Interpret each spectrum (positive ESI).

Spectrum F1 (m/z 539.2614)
strong (> 15 %): m/z 183.124 [C8H15N4O+], 348.203 [C17H26N5O3+], 495.272 [C26H35N6O4+], 496.275, 539.263 [C27H35N6O6+ (precursor)]
weak (≤ 15 %): m/z 112.087, 120.081, 140.082, 141.102 [C7H13N2O+], 212.092 [C10H14NO4+], 215.118 [C13H15N2O+], 242.129, 243.113 [C14H15N2O2+], 243.149 [C15H19N2O+], 270.124 [C15H16N3O2+], 285.171 [C16H21N4O+], 302.198, 313.167 [C17H21N4O2+], 330.193 [C17H24N5O2+], 339.171 [C20H23N2O3+], 346.188 [C17H24N5O3+], 376.137, 392.132, 424.244, 436.223 [C25H30N3O4+], 478.245 [C26H32N5O4+]
Call: Ion C27H35N6O6+, likely [M+H]+ of C27H34N6O6; structure open. Confidence 0.95. RT = 3.5 min

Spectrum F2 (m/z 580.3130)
strong (> 15 %): m/z 247.144 [C14H19N2O2+], 263.139 [C14H19N2O3+], 334.176 [C17H24N3O4+]
weak (≤ 15 %): m/z 120.081, 129.102, 136.076, 141.102 [C7H13N2O+], 166.086 [C9H12NO2+], 169.097 [C8H13N2O2+], 213.124 [C10H17N2O3+], 219.150 [C13H19N2O+], 264.143
Call: Ion C31H42N5O6+, likely [M+H]+ of C31H41N5O6; structure open. Class: Polypeptides. Confidence 0.99. RT = 3.6 min.
Possible structures for C31H41N5O6 [M+H]+ (probability): 0.21 CC(NC(=O)C(NC(=O)C(N)Cc1ccccc1)C(C)C)C(=O)N1CCCC1C(=O)NC(Cc1ccccc1)C(=O)O (in silico); 0.79 something else

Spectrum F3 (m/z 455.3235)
strong (> 15 %): m/z 183.149 [C10H19N2O+], 211.144 [C11H19N2O2+], 245.186 [C12H25N2O3+], 324.229 [C17H30N3O3+], 342.153, 342.239 [C17H32N3O4+], 455.323 [C23H43N4O5+ (precursor)]
weak (≤ 15 %): m/z 212.092 [C10H14NO4+], 212.148, 226.071 [C10H12NO5+], 229.155 [C11H21N2O3+], 296.148, 311.161 [C15H23N2O5+], 324.142, 343.156, 343.243
Call: Ion C23H43N4O5+, likely [M+H]+ of C23H42N4O5; structure open. Confidence 0.97. RT = 3.6 min

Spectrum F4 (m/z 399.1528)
strong (> 15 %): m/z 285.121 [C14H18N2NaO3+], 399.154 [C19H24N2NaO6+ (precursor)]
weak (≤ 15 %): m/z 188.068 [C9H11NNaO2+], 252.085 [C10H15NNaO5+], 286.125
Call: Ion C19H24N2NaO6+, likely [M+Na]+ of C19H24N2O6; structure open. Confidence 0.98. RT = 3.6 min

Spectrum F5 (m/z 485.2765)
strong (> 15 %): m/z 132.081 [C9H10N+], 201.139 [C13H17N2+], 229.134 [C14H17N2O+], 241.155 [C12H21N2O3+], 257.129 [C15H17N2O2+]
weak (≤ 15 %): m/z 189.076, 202.142, 230.137, 258.132, 388.224 [C21H30N3O4+]
Call: Ion C26H37N4O5+, likely [M+H]+ of C26H36N4O5; structure open. Confidence 0.95. RT = 3.6 min

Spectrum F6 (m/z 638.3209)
strong (> 15 %): m/z 102.055 [C4H8NO2+], 120.081, 166.087 [C9H12NO2+], 199.108 [C9H15N2O3+], 217.134 [C13H17N2O+], 227.103 [C10H15N2O4+], 245.129 [C14H17N2O2+], 265.155 [C14H21N2O3+], 326.172 [C15H24N3O5+], 359.160 [C19H23N2O5+], 374.171 [C19H24N3O5+], 445.245 [C23H33N4O5+], 473.240 [C24H33N4O6+], 491.251 [C24H35N4O7+], 638.320 [C33H44N5O8+ (precursor)]
weak (≤ 15 %): m/z 110.071 [C5H8N3+], 129.102, 136.076, 183.113 [C9H15N2O2+], 200.128 [C10H18NO3+], 201.124 [C9H17N2O3+], 211.108 [C10H15N2O3+], 228.106, 228.123 [C11H18NO4+], 229.118 [C10H17N2O4+], 246.132, 263.140 [C14H19N2O3+], 298.176 [C14H24N3O4+], 327.175, 346.177 [C18H24N3O4+], 356.162 [C19H22N3O4+], 357.166, 375.175, 446.249, 474.243, 492.254
Call: Ion C33H44N5O8+, likely [M+H]+ of C33H43N5O8; structure open. Confidence 0.99. RT = 3.7 min.
Possible structures for C33H43N5O8 [M+H]+ (probability): 0.22 CC(C)C(NC(=O)C(CCC(=O)O)NC(=O)C1CCCN1C(=O)C(N)Cc1ccccc1)C(=O)NC(Cc1ccccc1)C(=O)O (in silico); 0.78 something else

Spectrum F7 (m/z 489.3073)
strong (> 15 %): m/z 120.081, 183.149 [C10H19N2O+], 211.144 [C11H19N2O2+], 217.134 [C13H17N2O+], 245.129 [C14H17N2O2+], 245.186 [C12H25N2O3+], 342.239 [C17H32N3O4+], 358.213 [C20H28N3O3+], 489.308 [C26H41N4O5+ (precursor)]
weak (≤ 15 %): m/z 212.148, 218.138, 229.155, 246.132, 343.242, 359.216, 376.224 [C20H30N3O4+]
Call: Ion C26H41N4O5+, likely [M+H]+ of C26H40N4O5; structure open. Confidence 1.00. RT = 3.7 min

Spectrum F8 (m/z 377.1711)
strong (> 15 %): m/z 184.097 [C9H14NO3+], 212.092 [C10H14NO4+], 359.160 [C19H23N2O5+]
weak (≤ 15 %): m/z 115.039 [C5H7O3+], 120.081, 138.091 [C8H12NO+], 166.086 [C9H12NO2+], 185.100, 213.095, 232.097, 260.092, 263.139, 360.164
Call: Ion C19H25N2O6+, likely [M+H]+ of C19H24N2O6; structure open. Confidence 1.00. RT = 3.7 min.
Possible structures for C19H24N2O6 [M+H]+ (probability): 0.16 O=C(O)CCCC(=O)N1CCCC1C(=O)NC(Cc1ccccc1)C(=O)O (in silico); 0.84 something else

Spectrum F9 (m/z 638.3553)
strong (> 15 %): m/z 136.076, 213.160 [C11H21N2O2+], 263.139 [C14H19N2O3+], 426.203 [C23H28N3O5+]
weak (≤ 15 %): m/z 185.165 [C10H21N2O+], 233.129 [C13H17N2O2+], 261.124 [C14H17N2O3+], 264.143
Call: Ion C34H48N5O7+, likely [M+H]+ of C34H47N5O7; structure open. Class: Polypeptides. Confidence 0.92. RT = 3.8 min

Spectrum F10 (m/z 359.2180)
strong (> 15 %): m/z 132.102 [C6H14NO2+], 182.118 [C10H16NO2+], 200.128 [C10H18NO3+], 228.123 [C11H18NO4+]
weak (≤ 15 %): m/z 114.055, 115.039 [C5H7O3+], 120.081, 138.091 [C8H12NO+], 166.087, 184.097, 201.132, 212.092 [C10H14NO4+]
Call: Ion C17H31N2O6+, likely [M+H]+ of C17H30N2O6; structure open. Confidence 0.99. RT = 3.8 min

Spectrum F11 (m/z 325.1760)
strong (> 15 %): m/z 166.087 [C9H12NO2+], 182.118 [C10H16NO2+], 325.177 [C16H25N2O5+ (precursor)]
weak (≤ 15 %): m/z 101.060 [C5H9O2+], 110.072, 114.055 [C5H8NO2+], 120.081, 121.101 [C9H13+], 123.081 [C8H11O+], 131.071 [C6H11O3+], 132.102 [C6H14NO2+], 137.096 [C9H13O+], 138.092 [C8H12NO+], 167.090, 168.102 [C9H14NO2+], 169.086 [C9H13O3+], 179.118 [C10H15N2O+], 181.134 [C10H17N2O+], 183.149 [C10H19N2O+], 184.097 [C9H14NO3+], 193.084, 194.081 [C10H12NO3+], 209.079, 210.077, 210.113 [C11H16NO3+], 211.080, 212.083, 212.092 [C10H14NO4+], 224.103, 227.139 [C11H19N2O3+], 229.155 [C11H21N2O3+], 237.111, 262.107, 278.139 [C15H20NO4+], 279.171 [C15H23N2O3+], 280.118 [C14H18NO5+]
Call: Ion formula probably C16H25N2O5+. Possibly formed in the source. Confidence 0.87. RT = 3.8 min

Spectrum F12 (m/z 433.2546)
strong (> 15 %): m/z 182.118 [C10H16NO2+], 189.076 [C8H13O5+], 256.155 [C13H22NO4+]
weak (≤ 15 %): m/z 115.039 [C5H7O3+], 132.102, 190.079, 210.113, 274.165 [C13H24NO5+], 295.202 [C16H27N2O3+], 302.160 [C14H24NO6+], 341.207 [C17H29N2O5+]
Call: Ion C20H37N2O8+, likely [M+H]+ of C20H36N2O8; structure open. Confidence 0.92. RT = 3.8 min

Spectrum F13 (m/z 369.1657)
strong (> 15 %): m/z 166.086 [C9H12NO2+], 210.076 [C10H12NO4+]
weak (≤ 15 %): m/z 211.080, 279.171, 323.161 [C16H23N2O5+], 325.176 [C16H25N2O5+]
Call: Ion C17H25N2O7+, likely [M+H]+ of C17H24N2O7; structure open. Confidence 0.89. RT = 3.9 min

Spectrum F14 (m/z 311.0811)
strong (> 15 %): m/z 156.011 [C6H6NO2S+], 156.077 [C6H10N3O2+], 311.081 [C12H15N4O4S+ (precursor)]
weak (≤ 15 %): m/z 108.044 [C6H6NO+], 155.069, 157.015, 157.080, 218.023 [C6H8N3O4S+], 245.103 [C12H13N4O2+], 246.107
Call: C12H14N4O4S, seen as [M+H]+. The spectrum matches Sulfadimethoxine, COc1cc(NS(=O)(=O)c2ccc(N)cc2)nc(OC)n1 (MSI level 2). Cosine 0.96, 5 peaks. RT = 3.9 min

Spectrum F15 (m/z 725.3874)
strong (> 15 %): m/z 201.123 [C9H17N2O3+], 263.139 [C14H19N2O3+], 300.192 [C14H26N3O4+], 426.203 [C23H28N3O5+]
weak (≤ 15 %): m/z 136.076, 173.129 [C8H17N2O2+], 233.129 [C13H17N2O2+], 235.144 [C13H19N2O2+], 255.171 [C13H23N2O3+], 261.124 [C14H17N2O3+], 264.143, 301.195, 346.176
Call: Ion C37H53N6O9+, likely [M+H]+ of C37H52N6O9; structure open. Confidence 0.98. RT = 3.9 min.
Possible structures for C37H52N6O9 [M+H]+ (probability): 0.10 CC(C)CC(NC(=O)C(N)CO)C(=O)NC(C(=O)NC(Cc1ccc(O)cc1)C(=O)N1CCCC1C(=O)NC(Cc1ccccc1)C(=O)O)C(C)C (in silico); 0.90 something else

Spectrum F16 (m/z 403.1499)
strong (> 15 %): m/z 166.086 [C9H12NO2+], 210.076 [C10H12NO4+]
weak (≤ 15 %): m/z 120.081, 175.043, 200.128, 211.080, 225.103 [C14H13N2O+], 228.123 [C11H18NO4+], 243.134, 272.095, 315.098, 357.145 [C19H21N2O5+], 359.160 [C19H23N2O5+], 385.179
Call: Ion C20H23N2O7+, likely [M+H]+ of C20H22N2O7; structure open. Confidence 0.86. RT = 3.9 min

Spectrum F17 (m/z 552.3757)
strong (> 15 %): m/z 183.149 [C10H19N2O+], 211.144 [C11H19N2O2+], 229.155 [C11H21N2O3+], 342.239 [C17H32N3O4+], 439.205
weak (≤ 15 %): m/z 120.081, 136.076, 212.092 [C10H14NO4+], 212.148, 213.124, 230.159, 308.197, 324.228 [C17H30N3O3+], 325.176 [C16H25N2O5+], 438.262, 440.209, 552.375 [C28H50N5O6+ (precursor)]
Call: Ion C28H50N5O6+, likely [M+H]+ of C28H49N5O6; structure open. Confidence 0.96. RT = 3.9 min.
Possible structures for C28H49N5O6 [M+H]+ (probability): 0.10 CCC(C)C(N)C(=O)N1CCCC1C(=O)NC(C(=O)N1CCCC1C(=O)NC(C(=O)O)C(C)CC)C(C)CC (in silico); 0.04 CC(C)CC(NC(=O)C(CC(C)C)NC(=O)C1CCCN1C(=O)C(CC(C)C)NC(=O)C1CCCN1)C(=O)O; 0.86 something else

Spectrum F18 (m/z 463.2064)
strong (> 15 %): m/z 120.081, 188.144 [C13H18N+], 191.118 [C11H15N2O+], 219.113 [C12H15N2O2+], 245.186 [C12H25N2O3+], 251.139 [C13H19N2O3+], 286.144 [C17H20NO3+], 303.171 [C17H23N2O3+], 315.134 [C17H19N2O4+], 316.118 [C17H18NO5+], 333.145 [C17H21N2O5+], 349.176 [C18H25N2O5+], 353.186 [C21H25N2O3+], 399.192 [C22H27N2O5+]
weak (≤ 15 %): m/z 166.086 [C9H12NO2+], 192.102 [C11H14NO2+], 231.171, 240.138 [C16H18NO+], 257.165, 270.112 [C16H16NO3+], 275.176, 287.149, 299.160, 304.174, 316.137, 332.151, 350.180, 350.205, 354.190, 371.197 [C21H27N2O4+], 400.195, 417.202 [C22H29N2O6+], 445.197 [C23H29N2O7+]
Call: Ion C23H31N2O8+, likely [M+H]+ of C23H30N2O8; structure open. Confidence 0.92. RT = 3.9 min

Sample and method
Organism: Filimonas sp. YR581
Mass spectrometer: Q Exactive
Strain: Filimonas sp. YR581
Method: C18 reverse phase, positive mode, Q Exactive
Material: culture supernatant
Medium: R2A
Extract: methanol-water (1:1)
Study: Populus trees 153 microbial isolates
